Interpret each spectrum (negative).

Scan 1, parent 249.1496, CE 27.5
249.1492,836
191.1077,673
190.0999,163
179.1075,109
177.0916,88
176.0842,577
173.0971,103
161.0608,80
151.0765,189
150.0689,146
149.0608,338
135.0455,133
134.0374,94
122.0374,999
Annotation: Ion formula C15H21O3-; adduct and structure open.
Assigned peaks: 122.0374 C7H6O2-•; 135.0455 C8H7O2-; 149.0608 C9H9O2-; 150.0689 C9H10O2-•; 151.0765 C9H11O2- loss of C6H10O; 161.0608 C10H9O2- loss of C5H12O; 173.0971 C12H13O- loss of C3H8O2; 176.0842 C11H12O2-•; 179.1075 C11H15O2- loss of C4H6O; 190.0999 C12H14O2-•; 191.1077 C12H15O2- loss of C3H6O; 249.1492 C15H21O3- (precursor)

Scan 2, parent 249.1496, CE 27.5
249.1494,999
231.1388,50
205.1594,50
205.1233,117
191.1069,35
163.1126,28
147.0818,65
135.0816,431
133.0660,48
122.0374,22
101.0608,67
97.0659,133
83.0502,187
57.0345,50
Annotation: Ion formula C15H21O3-; adduct and structure open. Class: Prenol lipids.
Assigned peaks: 57.0345 C3H5O-; 83.0502 C5H7O-; 97.0659 C6H9O-; 101.0608 C5H9O2-; 133.0660 C9H9O-; 135.0816 C9H11O-; 147.0818 C10H11O-; 163.1126 C11H15O- loss of C4H6O2; 205.1233 C13H17O2- loss of C2H4O; 205.1594 C14H21O- loss of CO2; 231.1388 C15H19O2- loss of H2O; 249.1494 C15H21O3- (precursor)

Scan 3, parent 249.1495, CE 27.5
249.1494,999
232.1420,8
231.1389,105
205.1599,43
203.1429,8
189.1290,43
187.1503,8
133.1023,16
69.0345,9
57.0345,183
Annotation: Ion formula C15H21O3-; adduct and structure open. Class: Prenol lipids.
Assigned peaks: 57.0345 C3H5O-; 69.0345 C4H5O-; 133.1023 C10H13-; 187.1503 C14H19- loss of CH2O3; 189.1290 C13H17O- loss of C2H4O2; 205.1599 C14H21O- loss of CO2; 231.1389 C15H19O2- loss of H2O; 249.1494 C15H21O3- (precursor)

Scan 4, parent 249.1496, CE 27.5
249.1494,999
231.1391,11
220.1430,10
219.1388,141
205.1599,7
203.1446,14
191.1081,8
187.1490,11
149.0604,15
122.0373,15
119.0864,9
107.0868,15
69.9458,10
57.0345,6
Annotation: Ion formula C15H21O3-; adduct and structure open. Class: Prenol lipids.
Assigned peaks: 57.0345 C3H5O-; 107.0868 C8H11-; 119.0864 C9H11-; 122.0373 C7H6O2-•; 149.0604 C9H9O2-; 187.1490 C14H19- loss of CH2O3; 191.1081 C12H15O2- loss of C3H6O; 203.1446 C14H19O- loss of CH2O2; 205.1599 C14H21O- loss of CO2; 219.1388 C14H19O2- loss of CH2O; 231.1391 C15H19O2- loss of H2O; 249.1494 C15H21O3- (precursor)

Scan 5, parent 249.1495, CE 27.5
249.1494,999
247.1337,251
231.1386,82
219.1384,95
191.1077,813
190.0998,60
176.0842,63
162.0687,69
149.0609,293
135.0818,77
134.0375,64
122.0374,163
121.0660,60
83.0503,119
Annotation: Ion formula C15H21O3-; adduct and structure open.
Assigned peaks: 83.0503 C5H7O-; 121.0660 C8H9O-; 122.0374 C7H6O2-•; 135.0818 C9H11O-; 149.0609 C9H9O2-; 191.1077 C12H15O2- loss of C3H6O; 249.1494 C15H21O3- (precursor)

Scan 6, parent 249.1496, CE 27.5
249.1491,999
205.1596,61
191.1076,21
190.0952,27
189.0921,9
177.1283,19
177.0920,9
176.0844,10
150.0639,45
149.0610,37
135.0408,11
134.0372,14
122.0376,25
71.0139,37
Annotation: Ion formula C15H21O3-; adduct and structure open.
Assigned peaks: 71.0139 C3H3O2-; 122.0376 C7H6O2-•; 134.0372 C8H6O2-•; 149.0610 C9H9O2-; 176.0844 C11H12O2-•; 177.0920 C11H13O2- loss of C4H8O; 177.1283 C12H17O- loss of C3H4O2; 189.0921 C12H13O2- loss of C3H8O; 191.1076 C12H15O2- loss of C3H6O; 205.1596 C14H21O- loss of CO2; 249.1491 C15H21O3- (precursor)

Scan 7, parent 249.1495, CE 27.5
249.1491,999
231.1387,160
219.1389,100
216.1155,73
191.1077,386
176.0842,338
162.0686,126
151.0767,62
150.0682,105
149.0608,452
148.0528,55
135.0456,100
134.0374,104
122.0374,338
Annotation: Ion formula C15H21O3-; adduct and structure open.
Assigned peaks: 122.0374 C7H6O2-•; 134.0374 C8H6O2-•; 135.0456 C8H7O2-; 148.0528 C9H8O2-•; 149.0608 C9H9O2-; 150.0682 C9H10O2-•; 151.0767 C9H11O2- loss of C6H10O; 162.0686 C10H10O2-•; 176.0842 C11H12O2-•; 191.1077 C12H15O2- loss of C3H6O; 216.1155 C14H16O2-•; 219.1389 C14H19O2- loss of CH2O; 249.1491 C15H21O3- (precursor)

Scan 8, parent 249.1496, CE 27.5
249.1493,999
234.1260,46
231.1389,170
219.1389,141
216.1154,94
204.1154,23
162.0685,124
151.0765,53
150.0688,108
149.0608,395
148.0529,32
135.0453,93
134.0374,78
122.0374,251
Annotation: Ion formula C15H21O3-; adduct and structure open.
Assigned peaks: 122.0374 C7H6O2-•; 134.0374 C8H6O2-•; 135.0453 C8H7O2-; 149.0608 C9H9O2-; 150.0688 C9H10O2-•; 151.0765 C9H11O2- loss of C6H10O; 162.0685 C10H10O2-•; 216.1154 C14H16O2-•; 219.1389 C14H19O2- loss of CH2O; 231.1389 C15H19O2- loss of H2O; 234.1260 C14H18O3-•; 249.1493 C15H21O3- (precursor)

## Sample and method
Organism listed for the study: Helianthus annuus
Instrument: Q Exactive
Title: Reference metabolome of Helianthus annuus, several tissues, redundant spectra removed
